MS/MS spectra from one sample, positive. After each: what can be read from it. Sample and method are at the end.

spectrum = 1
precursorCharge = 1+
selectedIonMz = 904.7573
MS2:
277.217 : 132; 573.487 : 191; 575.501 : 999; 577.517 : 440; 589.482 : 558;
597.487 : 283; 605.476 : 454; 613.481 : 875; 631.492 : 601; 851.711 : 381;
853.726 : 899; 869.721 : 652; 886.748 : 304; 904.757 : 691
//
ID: Composition C55H102NO8+; not identified further. Likely class: Glycerolipids. tR 539 s.

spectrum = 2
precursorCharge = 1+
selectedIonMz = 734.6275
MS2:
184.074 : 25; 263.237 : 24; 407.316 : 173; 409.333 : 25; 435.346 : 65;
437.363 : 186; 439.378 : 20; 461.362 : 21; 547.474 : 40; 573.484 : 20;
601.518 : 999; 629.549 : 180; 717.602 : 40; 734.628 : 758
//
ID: triacylglycerol; TG 42:3; C45H80O6; [M+NH4]+. tR 540 s.

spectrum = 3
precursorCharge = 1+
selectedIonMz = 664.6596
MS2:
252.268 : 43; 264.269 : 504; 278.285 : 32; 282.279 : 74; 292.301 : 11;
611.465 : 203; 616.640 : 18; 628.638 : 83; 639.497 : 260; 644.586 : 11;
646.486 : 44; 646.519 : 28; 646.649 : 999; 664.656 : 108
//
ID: Fragment formulas: 646.649 C43H84NO2+, 628.638 C43H82NO+, 282.279 C18H36NO+, 264.269 C18H34N+, 252.268 C17H34N+. Level 3: Cer 18:1;O2/25:0 | C43H85NO3 | [M+H]+. Double-bond positions are not determined. tR 542 s.

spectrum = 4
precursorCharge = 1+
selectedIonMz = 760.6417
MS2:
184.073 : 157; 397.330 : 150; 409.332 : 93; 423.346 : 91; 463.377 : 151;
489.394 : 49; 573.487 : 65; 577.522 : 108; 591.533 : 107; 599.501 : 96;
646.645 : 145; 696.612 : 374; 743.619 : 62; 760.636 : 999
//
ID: Fragment formulas: 696.612 C42H82NO6+, 646.645 C43H84NO2+, 463.377 C29H51O4+, 397.330 C24H45O4+. The ion is best explained as C47H86NO6+. tR 543 s.

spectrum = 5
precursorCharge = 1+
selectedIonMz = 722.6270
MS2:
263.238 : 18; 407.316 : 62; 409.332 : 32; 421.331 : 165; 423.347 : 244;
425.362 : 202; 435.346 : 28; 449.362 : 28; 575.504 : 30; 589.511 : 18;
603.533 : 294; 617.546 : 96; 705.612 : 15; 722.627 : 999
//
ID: [M+NH4]+ of TG 41:2, C44H80O6 (rule-based lipid annotation). tR 545 s.

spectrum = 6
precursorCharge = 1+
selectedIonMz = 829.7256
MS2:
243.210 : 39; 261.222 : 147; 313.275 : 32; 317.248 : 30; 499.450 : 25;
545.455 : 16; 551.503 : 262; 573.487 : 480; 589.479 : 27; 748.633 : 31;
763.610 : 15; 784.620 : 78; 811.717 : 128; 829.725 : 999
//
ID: Fragment formulas: 573.487 C37H65O4+, 551.503 C35H67O4+. C53H97O6+; most likely C53H96O6 as [M+H]+. No structure assigned. Likely class: Glycerolipids. tR 548 s.

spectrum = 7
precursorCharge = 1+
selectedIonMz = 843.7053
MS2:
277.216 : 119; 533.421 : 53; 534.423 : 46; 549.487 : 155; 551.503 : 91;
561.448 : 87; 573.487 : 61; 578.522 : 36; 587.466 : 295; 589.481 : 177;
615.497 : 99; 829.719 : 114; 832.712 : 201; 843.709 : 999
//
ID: Composition C53H95O7+; not identified further. This ion alone may not settle the call. tR 549 s.

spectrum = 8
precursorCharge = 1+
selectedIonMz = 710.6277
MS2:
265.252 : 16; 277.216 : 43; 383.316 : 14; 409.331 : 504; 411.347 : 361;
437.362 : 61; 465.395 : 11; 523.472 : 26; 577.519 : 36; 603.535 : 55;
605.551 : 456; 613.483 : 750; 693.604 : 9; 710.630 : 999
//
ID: Assigned ions: 605.551 C39H73O4+, 577.519 C37H69O4+, 437.362 C27H49O4+, 411.347 C25H47O4+, 409.331 C25H45O4+, 277.216 C18H29O2+. [M+NH4]+ of TG 40:1, C43H80O6 (rule-based lipid annotation). tR 556 s.

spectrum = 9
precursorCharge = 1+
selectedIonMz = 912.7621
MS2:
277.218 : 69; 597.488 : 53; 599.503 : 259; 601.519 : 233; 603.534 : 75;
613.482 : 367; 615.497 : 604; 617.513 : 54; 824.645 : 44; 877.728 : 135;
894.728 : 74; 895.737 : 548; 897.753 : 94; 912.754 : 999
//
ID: Losses: H3N (ammonia) to 895.737. Tentative: TG 54:6;O (C57H98O7, [M+NH4]+). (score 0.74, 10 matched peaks). tR 556 s.

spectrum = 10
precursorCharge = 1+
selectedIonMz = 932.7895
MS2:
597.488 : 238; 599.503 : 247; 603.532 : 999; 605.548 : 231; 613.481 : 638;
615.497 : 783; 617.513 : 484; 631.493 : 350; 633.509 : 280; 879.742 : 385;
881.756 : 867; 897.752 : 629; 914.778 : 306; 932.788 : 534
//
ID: Fragments: 897.752 C57H101O7+, 617.513 C39H69O5+, 615.497 C39H67O5+, 603.532 C39H71O4+. Composition C57H106NO8+; not identified further. tR 556 s.

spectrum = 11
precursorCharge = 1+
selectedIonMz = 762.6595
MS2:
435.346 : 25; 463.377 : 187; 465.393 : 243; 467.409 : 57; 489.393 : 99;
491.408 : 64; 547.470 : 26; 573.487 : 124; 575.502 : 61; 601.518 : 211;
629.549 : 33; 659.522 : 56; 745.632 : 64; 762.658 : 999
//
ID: Lipid: TG 44:3 (C47H84O6, [M+NH4]+). tR 558 s.

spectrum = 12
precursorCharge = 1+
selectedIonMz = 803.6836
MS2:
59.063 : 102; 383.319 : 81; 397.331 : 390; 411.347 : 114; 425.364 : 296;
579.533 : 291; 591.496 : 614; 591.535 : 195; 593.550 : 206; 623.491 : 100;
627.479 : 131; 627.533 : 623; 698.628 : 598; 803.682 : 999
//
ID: Composition C49H91N2O6+; not identified further. This ion alone may not settle the call. tR 560 s.

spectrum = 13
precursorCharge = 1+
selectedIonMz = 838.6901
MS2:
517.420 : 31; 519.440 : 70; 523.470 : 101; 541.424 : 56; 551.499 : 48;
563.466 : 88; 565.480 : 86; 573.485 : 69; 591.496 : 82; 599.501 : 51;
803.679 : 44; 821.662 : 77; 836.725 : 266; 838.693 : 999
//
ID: [M+NH4]+ of TG 50:7, C53H88O6 (rule-based lipid annotation). tR 561 s.

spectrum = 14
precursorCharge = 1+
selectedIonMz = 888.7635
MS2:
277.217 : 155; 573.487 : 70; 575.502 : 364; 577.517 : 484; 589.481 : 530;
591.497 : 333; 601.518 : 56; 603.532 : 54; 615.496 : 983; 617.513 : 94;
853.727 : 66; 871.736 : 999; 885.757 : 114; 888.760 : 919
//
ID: C55H102NO7+; most likely C55H98O7 as [M+NH4]+. No structure assigned. Likely class: Glycerolipids. tR 561 s.

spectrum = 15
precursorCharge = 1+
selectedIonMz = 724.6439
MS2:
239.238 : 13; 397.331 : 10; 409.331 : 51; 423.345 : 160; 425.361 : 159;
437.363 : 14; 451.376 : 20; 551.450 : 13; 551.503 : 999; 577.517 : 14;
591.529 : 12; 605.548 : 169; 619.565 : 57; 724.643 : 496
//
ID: triacylglycerol; TG 41:1; C44H82O6; [M+NH4]+. tR 562 s.

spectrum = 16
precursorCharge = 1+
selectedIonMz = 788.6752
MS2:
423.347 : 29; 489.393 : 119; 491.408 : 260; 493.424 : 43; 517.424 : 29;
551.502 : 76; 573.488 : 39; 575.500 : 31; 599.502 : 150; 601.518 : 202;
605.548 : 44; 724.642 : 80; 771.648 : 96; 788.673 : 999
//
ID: Composition C49H90NO6+; not identified further. tR 562 s.

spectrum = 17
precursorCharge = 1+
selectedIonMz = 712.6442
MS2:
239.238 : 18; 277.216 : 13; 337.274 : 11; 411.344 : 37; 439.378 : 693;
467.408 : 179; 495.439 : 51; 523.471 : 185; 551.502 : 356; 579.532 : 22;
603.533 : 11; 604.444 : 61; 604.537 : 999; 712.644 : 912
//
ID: Assigned ions: 551.502 C35H67O4+, 523.471 C33H63O4+, 495.439 C31H59O4+, 467.408 C29H55O4+, 439.378 C27H51O4+. Lipid: TG 40:0 (C43H82O6, [M+NH4]+). tR 565 s.

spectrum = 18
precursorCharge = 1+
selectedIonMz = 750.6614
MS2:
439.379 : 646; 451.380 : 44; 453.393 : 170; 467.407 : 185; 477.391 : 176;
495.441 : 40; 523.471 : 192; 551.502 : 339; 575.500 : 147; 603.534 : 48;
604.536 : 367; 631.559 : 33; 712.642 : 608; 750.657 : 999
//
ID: Composition C46H88NO6+; not identified further. tR 565 s.

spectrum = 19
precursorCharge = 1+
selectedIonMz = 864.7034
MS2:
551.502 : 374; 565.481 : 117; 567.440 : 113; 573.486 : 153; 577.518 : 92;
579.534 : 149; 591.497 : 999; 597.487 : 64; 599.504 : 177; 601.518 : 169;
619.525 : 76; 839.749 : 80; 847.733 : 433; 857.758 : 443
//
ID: Best ion formula, uncertain: C55H94NO6+. tR 566 s.

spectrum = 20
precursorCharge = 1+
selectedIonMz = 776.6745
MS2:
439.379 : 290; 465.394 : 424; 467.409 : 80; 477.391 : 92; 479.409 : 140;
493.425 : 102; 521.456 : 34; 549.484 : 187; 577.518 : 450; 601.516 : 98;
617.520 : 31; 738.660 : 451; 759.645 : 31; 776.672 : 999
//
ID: Main product ions: 738.660 C45H88NO6+, 577.518 C37H69O4+, 465.394 C29H53O4+. Composition C48H90NO6+; not identified further. tR 568 s.

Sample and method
Source: Rattus norvegicus
Preparation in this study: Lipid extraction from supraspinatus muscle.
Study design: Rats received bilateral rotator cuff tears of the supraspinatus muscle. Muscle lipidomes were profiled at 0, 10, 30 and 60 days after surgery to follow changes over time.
Sample: material: supraspinatus muscle; health: rotator cuff tear; time: 60 days after surgery; setting: left shoulder
Title: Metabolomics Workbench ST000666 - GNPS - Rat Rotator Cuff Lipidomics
